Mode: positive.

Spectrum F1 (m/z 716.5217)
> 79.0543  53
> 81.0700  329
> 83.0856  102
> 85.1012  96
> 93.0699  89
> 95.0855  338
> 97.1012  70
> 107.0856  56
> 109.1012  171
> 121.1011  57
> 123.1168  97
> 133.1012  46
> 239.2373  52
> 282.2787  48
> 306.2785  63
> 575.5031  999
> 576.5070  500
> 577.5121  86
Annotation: phosphatidylethanolamine; PE 34:2; C39H74NO8P; [M+H]+. tR 317 s.
Fragment ions: 575.5031 C37H67O4+ | 306.2785 C20H36NO+ | 282.2787 C18H36NO+ | 239.2373 C16H31O+ | 133.1012 C10H13+ | 123.1168 C9H15+ | 121.1011 C9H13+ | 109.1012 C8H13+ | 107.0856 C8H11+ | 97.1012 C7H13+ | 95.0855 C7H11+ | 93.0699 C7H9+ | 85.1012 C6H13+ | 83.0856 C6H11+ | 81.0700 C6H9+ | 79.0543 C6H7+

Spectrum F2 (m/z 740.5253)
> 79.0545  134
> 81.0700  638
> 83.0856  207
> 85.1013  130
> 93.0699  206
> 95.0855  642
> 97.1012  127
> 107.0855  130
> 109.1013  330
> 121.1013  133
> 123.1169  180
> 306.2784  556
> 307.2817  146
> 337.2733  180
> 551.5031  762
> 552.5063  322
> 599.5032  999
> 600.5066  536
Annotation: The ion is C41H75NO8P+. Class: Glycerophospholipids. tR 317 s.
Fragment ions: 599.5032 C39H67O4+ | 551.5031 C35H67O4+ | 337.2733 C21H37O3+ | 306.2784 C20H36NO+ | 123.1169 C9H15+ | 121.1013 C9H13+ | 109.1013 C8H13+ | 107.0855 C8H11+ | 97.1012 C7H13+ | 95.0855 C7H11+ | 93.0699 C7H9+ | 85.1013 C6H13+ | 83.0856 C6H11+ | 81.0700 C6H9+ | 79.0545 C6H7+

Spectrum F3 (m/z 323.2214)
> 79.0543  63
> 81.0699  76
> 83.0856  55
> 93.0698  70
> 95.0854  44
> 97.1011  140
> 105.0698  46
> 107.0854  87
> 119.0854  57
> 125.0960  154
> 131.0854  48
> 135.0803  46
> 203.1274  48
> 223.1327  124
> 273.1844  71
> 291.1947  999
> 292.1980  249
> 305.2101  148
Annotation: The ion is C19H31O4+. tR 318 s.
Fragment ions: 305.2101 C19H29O3+ (loss of H2O) | 291.1947 C18H27O3+ (loss of CH4O) | 273.1844 C18H25O2+ (loss of CH6O2) | 223.1327 C13H19O3+ | 203.1274 C10H19O4+ | 135.0803 C9H11O+ | 131.0854 C10H11+ | 125.0960 C8H13O+ | 119.0854 C9H11+ | 107.0854 C8H11+ | 105.0698 C8H9+ | 97.1011 C7H13+ | 95.0854 C7H11+ | 93.0698 C7H9+ | 83.0856 C6H11+ | 81.0699 C6H9+ | 79.0543 C6H7+

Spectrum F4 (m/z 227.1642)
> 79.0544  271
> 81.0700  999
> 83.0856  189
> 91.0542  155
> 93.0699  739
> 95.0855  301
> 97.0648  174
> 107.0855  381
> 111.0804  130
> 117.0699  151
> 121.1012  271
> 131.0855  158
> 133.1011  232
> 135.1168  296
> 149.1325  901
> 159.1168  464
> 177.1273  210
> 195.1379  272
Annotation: The ion is C13H23O3+. tR 318 s.
Fragment ions: 195.1379 C12H19O2+ (loss of CH4O) | 177.1273 C12H17O+ (loss of CH6O2) | 159.1168 C12H15+ (loss of CH8O3) | 149.1325 C11H17+ (loss of C2H6O3) | 135.1168 C10H15+ (loss of C3H8O3) | 133.1011 C10H13+ (loss of C3H10O3) | 131.0855 C10H11+ (loss of C3H12O3) | 121.1012 C9H13+ | 117.0699 C9H9+ | 111.0804 C7H11O+ | 107.0855 C8H11+ | 97.0648 C6H9O+ | 95.0855 C7H11+ | 93.0699 C7H9+ | 91.0542 C7H7+ | 83.0856 C6H11+ | 81.0700 C6H9+ | 79.0544 C6H7+

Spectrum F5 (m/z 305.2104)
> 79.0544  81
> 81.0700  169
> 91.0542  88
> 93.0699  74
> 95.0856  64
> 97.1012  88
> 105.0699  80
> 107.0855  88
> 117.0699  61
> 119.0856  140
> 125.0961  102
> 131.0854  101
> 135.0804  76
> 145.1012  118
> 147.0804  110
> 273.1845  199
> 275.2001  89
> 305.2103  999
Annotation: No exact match. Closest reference: FA 18:3;O2 ([M+H-H2O]+ 293.2111), shifted by +12.0000 (+C). (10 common, 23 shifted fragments) That gives C19H29O3+. The formula is firmer than the structure. tR 319 s.
Fragment ions: 305.2103 precursor | 275.2001 C18H27O2+ (loss of CH2O) | 147.0804 C10H11O+ | 145.1012 C11H13+ | 135.0804 C9H11O+ | 131.0854 C10H11+ | 125.0961 C8H13O+ | 119.0856 C9H11+ | 117.0699 C9H9+ | 107.0855 C8H11+ | 105.0699 C8H9+ | 97.1012 C7H13+ | 95.0856 C7H11+ | 93.0699 C7H9+ | 91.0542 C7H7+ | 81.0700 C6H9+ | 79.0544 C6H7+

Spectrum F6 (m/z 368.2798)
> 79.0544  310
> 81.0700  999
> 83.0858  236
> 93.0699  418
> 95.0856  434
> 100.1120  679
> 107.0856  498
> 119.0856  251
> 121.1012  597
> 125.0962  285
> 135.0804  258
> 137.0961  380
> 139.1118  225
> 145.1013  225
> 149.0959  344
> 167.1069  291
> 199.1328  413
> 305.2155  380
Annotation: The ion is C21H38NO4+. tR 319 s.
Fragment ions: 199.1328 C11H19O3+ | 167.1069 C10H15O2+ | 149.0959 C10H13O+ | 145.1013 C11H13+ | 139.1118 C9H15O+ | 137.0961 C9H13O+ | 135.0804 C9H11O+ | 125.0962 C8H13O+ | 121.1012 C9H13+ | 119.0856 C9H11+ | 107.0856 C8H11+ | 95.0856 C7H11+ | 93.0699 C7H9+ | 83.0858 C6H11+ | 81.0700 C6H9+ | 79.0544 C6H7+

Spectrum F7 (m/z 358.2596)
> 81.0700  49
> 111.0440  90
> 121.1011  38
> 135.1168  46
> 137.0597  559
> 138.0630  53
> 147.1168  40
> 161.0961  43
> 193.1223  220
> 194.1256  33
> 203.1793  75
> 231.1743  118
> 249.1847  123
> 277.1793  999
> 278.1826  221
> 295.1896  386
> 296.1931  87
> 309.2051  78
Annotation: C19H36NO5+; most likely C19H32O5 as [M+NH4]+. No structure assigned. tR 321 s.
Possible structures for C19H32O5 [M+NH4]+ (probability): COC(=O)CCCCCCCCCCC1(OC)OC(=O)C(C)=C1C: 38% | something else: 62%
Fragment ions: 309.2051 C18H29O4+ (loss of CH7NO) | 295.1896 C17H27O4+ (loss of C2H9NO) | 277.1793 C17H25O3+ (loss of C2H11NO2) | 249.1847 C16H25O2+ | 231.1743 C16H23O+ | 193.1223 C12H17O2+ | 161.0961 C11H13O+ | 147.1168 C11H15+ | 137.0597 C8H9O2+ | 135.1168 C10H15+ | 111.0440 C6H7O2+ | 81.0700 C6H9+

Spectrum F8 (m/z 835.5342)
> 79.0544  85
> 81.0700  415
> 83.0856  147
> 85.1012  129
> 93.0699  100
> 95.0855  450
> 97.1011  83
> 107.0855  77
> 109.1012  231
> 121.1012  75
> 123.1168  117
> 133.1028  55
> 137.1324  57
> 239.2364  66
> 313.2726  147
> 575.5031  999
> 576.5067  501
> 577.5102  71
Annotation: C43H80O13P+; most likely C43H79O13P as [M+H]+. No structure assigned. Class: Glycerophospholipids. tR 321 s.
Fragment ions: 575.5031 C37H67O4+ | 313.2726 C19H37O3+ | 239.2364 C16H31O+ | 137.1324 C10H17+ | 123.1168 C9H15+ | 121.1012 C9H13+ | 109.1012 C8H13+ | 107.0855 C8H11+ | 97.1011 C7H13+ | 95.0855 C7H11+ | 93.0699 C7H9+ | 85.1012 C6H13+ | 83.0856 C6H11+ | 81.0700 C6H9+ | 79.0544 C6H7+

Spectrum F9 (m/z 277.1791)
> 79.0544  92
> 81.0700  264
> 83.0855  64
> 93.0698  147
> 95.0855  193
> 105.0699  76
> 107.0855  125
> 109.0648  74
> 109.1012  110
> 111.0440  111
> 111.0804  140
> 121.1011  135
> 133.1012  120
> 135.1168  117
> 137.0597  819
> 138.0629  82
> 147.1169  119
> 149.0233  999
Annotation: The ion is C17H25O3+. Co-elutes with F7, which gives this ion as a fragment: possibly formed in the source. tR 322 s.
Fragment ions: 149.0233 C8H5O3+ | 147.1169 C11H15+ | 137.0597 C8H9O2+ | 135.1168 C10H15+ | 133.1012 C10H13+ | 121.1011 C9H13+ | 111.0804 C7H11O+ | 111.0440 C6H7O2+ | 109.1012 C8H13+ | 109.0648 C7H9O+ | 107.0855 C8H11+ | 105.0699 C8H9+ | 95.0855 C7H11+ | 93.0698 C7H9+ | 83.0855 C6H11+ | 81.0700 C6H9+ | 79.0544 C6H7+

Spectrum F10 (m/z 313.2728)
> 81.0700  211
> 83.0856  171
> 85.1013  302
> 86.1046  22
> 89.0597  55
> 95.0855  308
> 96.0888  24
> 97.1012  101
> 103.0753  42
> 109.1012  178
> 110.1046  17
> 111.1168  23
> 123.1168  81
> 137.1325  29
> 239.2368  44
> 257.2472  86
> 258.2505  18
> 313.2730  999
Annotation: The ion is C19H37O3+. Class: Glycerolipids. May be an in-source fragment. tR 323 s.
Fragment ions: 313.2730 precursor | 257.2472 C16H33O2+ (loss of C3H4O) | 239.2368 C16H31O+ (loss of C3H6O2) | 137.1325 C10H17+ | 123.1168 C9H15+ | 111.1168 C8H15+ | 109.1012 C8H13+ | 103.0753 C5H11O2+ | 97.1012 C7H13+ | 95.0855 C7H11+ | 85.1013 C6H13+ | 83.0856 C6H11+ | 81.0700 C6H9+

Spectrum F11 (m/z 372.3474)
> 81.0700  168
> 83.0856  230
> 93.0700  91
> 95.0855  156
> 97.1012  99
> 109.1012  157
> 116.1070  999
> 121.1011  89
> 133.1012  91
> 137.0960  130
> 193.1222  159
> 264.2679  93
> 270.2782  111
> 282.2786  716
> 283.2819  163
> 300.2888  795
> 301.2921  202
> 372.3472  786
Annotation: C22H46NO3+; most likely C22H45NO3 as [M+H]+. No structure assigned. tR 323 s.
Fragment ions: 372.3472 precursor | 300.2888 C18H38NO2+ (loss of C4H8O) | 282.2786 C18H36NO+ (loss of C4H10O2) | 270.2782 C17H36NO+ | 137.0960 C9H13O+ | 133.1012 C10H13+ | 121.1011 C9H13+ | 116.1070 C6H14NO+ | 109.1012 C8H13+ | 97.1012 C7H13+ | 95.0855 C7H11+ | 93.0700 C7H9+ | 83.0856 C6H11+ | 81.0700 C6H9+

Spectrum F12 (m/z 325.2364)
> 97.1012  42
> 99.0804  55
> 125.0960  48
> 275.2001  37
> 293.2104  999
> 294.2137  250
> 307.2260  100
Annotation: The ion is C19H33O4+. Class: Fatty Acyls. tR 324 s.
Fragment ions: 307.2260 C19H31O3+ (loss of H2O) | 293.2104 C18H29O3+ (loss of CH4O) | 125.0960 C8H13O+ | 99.0804 C6H11O+ | 97.1012 C7H13+

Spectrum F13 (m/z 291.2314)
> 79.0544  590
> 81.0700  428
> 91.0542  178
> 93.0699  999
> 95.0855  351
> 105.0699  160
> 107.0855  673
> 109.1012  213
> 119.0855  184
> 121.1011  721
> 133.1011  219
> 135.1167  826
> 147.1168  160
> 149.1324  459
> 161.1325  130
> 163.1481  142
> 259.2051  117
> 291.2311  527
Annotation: The ion is C19H31O2+. Class: Fatty Acyls. tR 324 s.
Fragment ions: 291.2311 precursor | 259.2051 C18H27O+ (loss of CH4O) | 163.1481 C12H19+ | 161.1325 C12H17+ | 149.1324 C11H17+ | 147.1168 C11H15+ | 135.1167 C10H15+ | 133.1011 C10H13+ | 121.1011 C9H13+ | 119.0855 C9H11+ | 109.1012 C8H13+ | 107.0855 C8H11+ | 105.0699 C8H9+ | 95.0855 C7H11+ | 93.0699 C7H9+ | 91.0542 C7H7+ | 81.0700 C6H9+ | 79.0544 C6H7+

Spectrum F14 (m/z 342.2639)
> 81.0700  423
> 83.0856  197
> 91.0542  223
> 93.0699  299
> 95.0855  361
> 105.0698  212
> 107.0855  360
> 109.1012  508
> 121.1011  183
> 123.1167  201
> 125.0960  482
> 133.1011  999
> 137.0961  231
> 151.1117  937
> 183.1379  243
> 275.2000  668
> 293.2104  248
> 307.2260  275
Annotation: The ion is C19H36NO4+. tR 327 s.
Fragment ions: 307.2260 C19H31O3+ (loss of H2O + NH3) | 293.2104 C18H29O3+ (loss of CH7NO) | 275.2000 C18H27O2+ (loss of CH9NO2) | 183.1379 C11H19O2+ | 151.1117 C10H15O+ | 137.0961 C9H13O+ | 133.1011 C10H13+ | 125.0960 C8H13O+ | 123.1167 C9H15+ | 121.1011 C9H13+ | 109.1012 C8H13+ | 107.0855 C8H11+ | 105.0698 C8H9+ | 95.0855 C7H11+ | 93.0699 C7H9+ | 91.0542 C7H7+ | 83.0856 C6H11+ | 81.0700 C6H9+

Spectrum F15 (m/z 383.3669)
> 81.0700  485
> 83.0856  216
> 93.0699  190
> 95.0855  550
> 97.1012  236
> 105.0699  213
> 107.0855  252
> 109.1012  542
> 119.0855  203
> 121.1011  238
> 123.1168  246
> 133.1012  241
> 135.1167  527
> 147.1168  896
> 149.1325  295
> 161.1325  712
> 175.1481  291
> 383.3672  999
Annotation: The ion is C28H47+. Class: Steroids and steroid derivatives. tR 328 s.
Possible structures (probability): Campesterol, CC(C)C(C)CCC(C)C1CCC2C3CC=C4CC(O)CCC4(C)C3CCC12C as [M+H-H2O]+: 26% | 6alpha-hydroxycampestanol, CC(C)C(C)CCC(C)C1CCC2C3CC(O)C4CC(O)CCC4(C)C3CCC12C as [M+H-2H2O]+: 4% | something else: 70%
Fragment ions: 383.3672 precursor | 175.1481 C13H19+ | 161.1325 C12H17+ | 149.1325 C11H17+ | 147.1168 C11H15+ | 135.1167 C10H15+ | 133.1012 C10H13+ | 123.1168 C9H15+ | 121.1011 C9H13+ | 119.0855 C9H11+ | 109.1012 C8H13+ | 107.0855 C8H11+ | 105.0699 C8H9+ | 97.1012 C7H13+ | 95.0855 C7H11+ | 93.0699 C7H9+ | 83.0856 C6H11+ | 81.0700 C6H9+

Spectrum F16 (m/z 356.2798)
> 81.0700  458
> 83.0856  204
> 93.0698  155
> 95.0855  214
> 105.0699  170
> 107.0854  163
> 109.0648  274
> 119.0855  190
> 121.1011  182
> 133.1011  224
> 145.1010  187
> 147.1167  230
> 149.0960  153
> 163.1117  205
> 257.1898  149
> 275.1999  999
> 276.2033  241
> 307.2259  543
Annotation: C20H38NO4+; most likely C20H34O4 as [M+NH4]+. No structure assigned. tR 329 s.
Fragment ions: 307.2259 C19H31O3+ (loss of CH7NO) | 275.1999 C18H27O2+ (loss of C2H11NO2) | 257.1898 C18H25O+ (loss of C2H13NO3) | 163.1117 C11H15O+ | 149.0960 C10H13O+ | 147.1167 C11H15+ | 145.1010 C11H13+ | 133.1011 C10H13+ | 121.1011 C9H13+ | 119.0855 C9H11+ | 109.0648 C7H9O+ | 107.0854 C8H11+ | 105.0699 C8H9+ | 95.0855 C7H11+ | 93.0698 C7H9+ | 83.0856 C6H11+ | 81.0700 C6H9+

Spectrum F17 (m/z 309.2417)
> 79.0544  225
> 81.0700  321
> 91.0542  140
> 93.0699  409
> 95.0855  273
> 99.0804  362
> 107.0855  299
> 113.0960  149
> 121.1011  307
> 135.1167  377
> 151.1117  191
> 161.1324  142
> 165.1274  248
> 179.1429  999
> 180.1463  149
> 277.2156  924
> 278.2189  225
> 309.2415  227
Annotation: The ion is C19H33O3+. Class: Fatty Acyls. tR 332 s.
Fragment ions: 309.2415 precursor | 277.2156 C18H29O2+ (loss of CH4O) | 179.1429 C12H19O+ | 165.1274 C11H17O+ | 161.1324 C12H17+ | 151.1117 C10H15O+ | 135.1167 C10H15+ | 121.1011 C9H13+ | 113.0960 C7H13O+ | 107.0855 C8H11+ | 99.0804 C6H11O+ | 95.0855 C7H11+ | 93.0699 C7H9+ | 91.0542 C7H7+ | 81.0700 C6H9+ | 79.0544 C6H7+

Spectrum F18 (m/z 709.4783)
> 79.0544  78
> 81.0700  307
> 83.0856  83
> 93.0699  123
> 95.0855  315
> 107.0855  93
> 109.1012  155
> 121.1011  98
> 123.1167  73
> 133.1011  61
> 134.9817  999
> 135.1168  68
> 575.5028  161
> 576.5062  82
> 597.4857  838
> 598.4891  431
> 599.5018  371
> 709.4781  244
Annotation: C38H71NaO8P+; most likely C38H71O8P as [M+Na]+. No structure assigned. Class: Glycerophospholipids. tR 333 s.
Possible structures for C38H71O8P [M+Na]+ (probability): CCCCCC=CCC=CCCCCCCCC(=O)OC(COC(=O)CCCCCCCCCCCCCCC)COP(=O)(O)OC: 30% | CCCCCC=CCC=CCCCCCCCC(=O)OCC(COP(=O)(O)OC)OC(=O)CCCCCCCCCCCCCCC (in silico): 5% | CCCCCCC=CCC=CCCCCCCCC(=O)OC(COC(=O)CCCCCCCCCCCCCC)COP(=O)(O)OC: 4% | CCCCCC=CCC=CCCCCCCCCCC(=O)OC(COC(=O)CCCCCCCCCCCCC)COP(=O)(O)OC: 3% | something else: 58%
Fragment ions: 709.4781 precursor | 599.5018 C37H68NaO4+ | 135.1168 C10H15+ | 134.9817 CH5NaO4P+ | 133.1011 C10H13+ | 123.1167 C9H15+ | 121.1011 C9H13+ | 109.1012 C8H13+ | 107.0855 C8H11+ | 95.0855 C7H11+ | 93.0699 C7H9+ | 83.0856 C6H11+ | 81.0700 C6H9+ | 79.0544 C6H7+

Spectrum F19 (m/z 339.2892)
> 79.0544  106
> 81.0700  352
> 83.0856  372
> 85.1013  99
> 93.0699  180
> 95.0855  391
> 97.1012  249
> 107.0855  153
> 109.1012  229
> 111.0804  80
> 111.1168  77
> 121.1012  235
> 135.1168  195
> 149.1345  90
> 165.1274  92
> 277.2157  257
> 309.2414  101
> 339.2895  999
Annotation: The ion is C21H39O3+. Class: Glycerolipids. tR 333 s.
Fragment ions: 339.2895 precursor | 309.2414 C19H33O3+ (loss of C2H6) | 277.2157 C18H29O2+ (loss of C3H10O) | 165.1274 C11H17O+ | 135.1168 C10H15+ | 121.1012 C9H13+ | 111.1168 C8H15+ | 111.0804 C7H11O+ | 109.1012 C8H13+ | 107.0855 C8H11+ | 97.1012 C7H13+ | 95.0855 C7H11+ | 93.0699 C7H9+ | 85.1013 C6H13+ | 83.0856 C6H11+ | 81.0700 C6H9+ | 79.0544 C6H7+

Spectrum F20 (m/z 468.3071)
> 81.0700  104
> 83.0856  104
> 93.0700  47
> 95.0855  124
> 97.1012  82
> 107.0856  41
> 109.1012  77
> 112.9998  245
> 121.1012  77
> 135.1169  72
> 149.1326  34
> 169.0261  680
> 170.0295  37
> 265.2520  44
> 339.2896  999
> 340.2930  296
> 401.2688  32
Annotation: C22H47NO7P+; most likely C22H43O7P as [M+NH4]+. No structure assigned. Class: Glycerophospholipids. tR 333 s.
Possible structures for C22H43O7P [M+NH4]+ (probability): CCCCCCCCC=CCCCCCCCC(=O)OCC(O)COP(=O)(O)OC: 49% | CCCCCCCCC=CCCCCCCCC(=O)OC(CO)COP(=O)(O)OC: 7% | something else: 44%
Fragment ions: 339.2896 C21H39O3+ | 265.2520 C18H33O+ | 169.0261 C4H10O5P+ | 135.1169 C10H15+ | 121.1012 C9H13+ | 112.9998 CH6O4P+ | 109.1012 C8H13+ | 107.0856 C8H11+ | 97.1012 C7H13+ | 95.0855 C7H11+ | 93.0700 C7H9+ | 83.0856 C6H11+ | 81.0700 C6H9+

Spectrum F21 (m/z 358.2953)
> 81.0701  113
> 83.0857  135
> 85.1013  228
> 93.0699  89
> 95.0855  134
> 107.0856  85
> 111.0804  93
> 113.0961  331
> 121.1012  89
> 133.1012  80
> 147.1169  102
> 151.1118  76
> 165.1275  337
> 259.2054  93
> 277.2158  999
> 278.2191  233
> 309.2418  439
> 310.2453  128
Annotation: C20H40NO4+; most likely C20H36O4 as [M+NH4]+. No structure assigned. tR 335 s.
Possible structures for C20H36O4 [M+NH4]+ (probability): dimethyl (E)-octadec-9-enedioate, COC(=O)CCCCCCCC=CCCCCCCCC(=O)OC: 10% | something else: 90%
Fragment ions: 309.2418 C19H33O3+ (loss of CH7NO) | 277.2158 C18H29O2+ (loss of C2H11NO2) | 259.2054 C18H27O+ (loss of C2H13NO3) | 165.1275 C11H17O+ | 151.1118 C10H15O+ | 147.1169 C11H15+ | 133.1012 C10H13+ | 121.1012 C9H13+ | 113.0961 C7H13O+ | 111.0804 C7H11O+ | 107.0856 C8H11+ | 95.0855 C7H11+ | 93.0699 C7H9+ | 85.1013 C6H13+ | 83.0857 C6H11+ | 81.0701 C6H9+

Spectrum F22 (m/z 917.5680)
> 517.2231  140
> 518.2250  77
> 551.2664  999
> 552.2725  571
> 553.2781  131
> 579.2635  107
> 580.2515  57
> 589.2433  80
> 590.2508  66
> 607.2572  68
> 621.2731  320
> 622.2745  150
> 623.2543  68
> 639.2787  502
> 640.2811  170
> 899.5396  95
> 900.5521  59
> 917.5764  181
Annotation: Unknown. tR 341 s.

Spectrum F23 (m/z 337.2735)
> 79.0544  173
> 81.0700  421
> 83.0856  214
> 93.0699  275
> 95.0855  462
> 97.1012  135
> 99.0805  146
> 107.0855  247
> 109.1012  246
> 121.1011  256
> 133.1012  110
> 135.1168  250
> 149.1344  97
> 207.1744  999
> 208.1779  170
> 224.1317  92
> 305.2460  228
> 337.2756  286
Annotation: The ion is C21H37O3+. tR 342 s.
Fragment ions: 337.2756 precursor | 305.2460 C20H33O2+ (loss of CH4O) | 207.1744 C14H23O+ | 135.1168 C10H15+ | 133.1012 C10H13+ | 121.1011 C9H13+ | 109.1012 C8H13+ | 107.0855 C8H11+ | 99.0805 C6H11O+ | 97.1012 C7H13+ | 95.0855 C7H11+ | 93.0699 C7H9+ | 83.0856 C6H11+ | 81.0700 C6H9+ | 79.0544 C6H7+

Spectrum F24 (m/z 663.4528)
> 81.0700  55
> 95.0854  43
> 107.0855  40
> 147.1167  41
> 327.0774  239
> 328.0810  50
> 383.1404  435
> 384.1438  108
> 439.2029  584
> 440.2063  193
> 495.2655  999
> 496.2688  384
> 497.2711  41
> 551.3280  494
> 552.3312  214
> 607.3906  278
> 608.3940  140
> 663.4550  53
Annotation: [M+H]+ of Tris(2,4-di-tert-butylphenyl)phosphate (C42H63O4P); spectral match. CC(C)(C)c1ccc(OP(=O)(Oc2ccc(C(C)(C)C)cc2C(C)(C)C)Oc2ccc(C(C)(C)C)cc2C(C)(C)C)c(C(C)(C)C)c1. (Organic acids and derivatives > Organic phosphoric acids and derivatives). tR 346 s.
Fragment ions: 663.4550 precursor | 607.3906 C38H56O4P+ (loss of C4H8) | 551.3280 C34H48O4P+ | 495.2655 C30H40O4P+ | 439.2029 C26H32O4P+ | 383.1404 C22H24O4P+ | 327.0774 C18H16O4P+

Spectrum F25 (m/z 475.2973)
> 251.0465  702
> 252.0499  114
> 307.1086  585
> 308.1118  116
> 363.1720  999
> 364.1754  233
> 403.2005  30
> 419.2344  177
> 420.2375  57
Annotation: C28H44O4P+; most likely C28H43O4P as [M+H]+. No structure assigned. Class: Organic phosphoric acids and derivatives. tR 348 s.
Possible structures for C28H43O4P [M+H]+ (probability): bis(2,4-ditert-butylphenyl) hydrogen phosphate, CC(C)(C)c1ccc(OP(=O)(O)Oc2ccc(C(C)(C)C)cc2C(C)(C)C)c(C(C)(C)C)c1: 30% | bis(2,6-ditert-butylphenyl) hydrogen phosphate, CC(C)(C)c1cccc(C(C)(C)C)c1OP(=O)(O)Oc1c(C(C)(C)C)cccc1C(C)(C)C: 7% | CC(C)(C)CC(C)(C)c1ccc(OP(=O)(O)Oc2ccc(C(C)(C)CC(C)(C)C)cc2)cc1: 4% | bis(3,5-ditert-butylphenyl) hydrogen phosphate, CC(C)(C)c1cc(OP(=O)(O)Oc2cc(C(C)(C)C)cc(C(C)(C)C)c2)cc(C(C)(C)C)c1: 3% | something else: 56%
Fragment ions: 419.2344 C24H36O4P+ (loss of C4H8) | 363.1720 C20H28O4P+ | 307.1086 C16H20O4P+ | 251.0465 C12H12O4P+

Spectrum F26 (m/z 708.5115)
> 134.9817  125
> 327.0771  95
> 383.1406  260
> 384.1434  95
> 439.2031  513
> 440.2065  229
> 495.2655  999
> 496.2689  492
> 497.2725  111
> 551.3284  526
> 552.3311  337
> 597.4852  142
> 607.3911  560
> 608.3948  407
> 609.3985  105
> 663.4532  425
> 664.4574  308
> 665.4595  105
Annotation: No annotation. tR 357 s.

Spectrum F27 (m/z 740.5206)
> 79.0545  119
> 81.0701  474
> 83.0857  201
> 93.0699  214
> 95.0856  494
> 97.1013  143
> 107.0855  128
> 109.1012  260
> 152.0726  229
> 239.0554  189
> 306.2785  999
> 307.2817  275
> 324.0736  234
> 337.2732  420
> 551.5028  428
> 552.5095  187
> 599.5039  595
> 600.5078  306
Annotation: phosphatidylethanolamine; PE 36:4; C41H74NO8P; [M+H]+. tR 360 s.
Fragment ions: 599.5039 C39H67O4+ | 551.5028 C35H67O4+ | 337.2732 C21H37O3+ | 306.2785 C20H36NO+ | 109.1012 C8H13+ | 107.0855 C8H11+ | 97.1013 C7H13+ | 95.0856 C7H11+ | 93.0699 C7H9+ | 83.0857 C6H11+ | 81.0701 C6H9+ | 79.0545 C6H7+

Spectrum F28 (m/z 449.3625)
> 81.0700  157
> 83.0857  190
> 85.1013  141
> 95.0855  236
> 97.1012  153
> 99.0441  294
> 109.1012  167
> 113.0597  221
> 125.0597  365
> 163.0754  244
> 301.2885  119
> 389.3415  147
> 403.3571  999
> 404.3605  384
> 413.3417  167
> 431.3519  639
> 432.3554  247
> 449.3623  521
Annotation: The ion is C28H49O4+. tR 361 s.
Possible structures for C28H48O4 [M+H]+ (probability): CC(=O)C1(O)C(C)=C(C)C(=O)C12CCC(CCCC(C)CCCC(C)CCCC(C)C)O2: 20% | something else: 80%
Fragment ions: 449.3623 precursor | 431.3519 C28H47O3+ (loss of H2O) | 413.3417 C28H45O2+ (loss of 2 H2O) | 403.3571 C27H47O2+ (loss of CH2O2) | 389.3415 C26H45O2+ (loss of C2H4O2) | 301.2885 C22H37+ | 163.0754 C10H11O2+ | 125.0597 C7H9O2+ | 113.0597 C6H9O2+ | 109.1012 C8H13+ | 99.0441 C5H7O2+ | 97.1012 C7H13+ | 95.0855 C7H11+ | 85.1013 C6H13+ | 83.0857 C6H11+ | 81.0700 C6H9+

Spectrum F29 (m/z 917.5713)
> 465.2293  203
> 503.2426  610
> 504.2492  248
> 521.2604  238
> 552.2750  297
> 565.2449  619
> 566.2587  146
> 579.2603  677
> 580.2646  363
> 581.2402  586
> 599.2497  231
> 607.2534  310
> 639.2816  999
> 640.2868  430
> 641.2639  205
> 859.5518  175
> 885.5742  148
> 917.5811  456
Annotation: Not annotated. tR 366 s.

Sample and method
Organism: Zea mays with Bacillus subtilis
MS platform: Q-Exactive
Preparation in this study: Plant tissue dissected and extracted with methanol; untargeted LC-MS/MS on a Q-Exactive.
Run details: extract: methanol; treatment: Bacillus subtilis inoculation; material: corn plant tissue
Data set: Corn-Bacillus Interaction V
MassIVE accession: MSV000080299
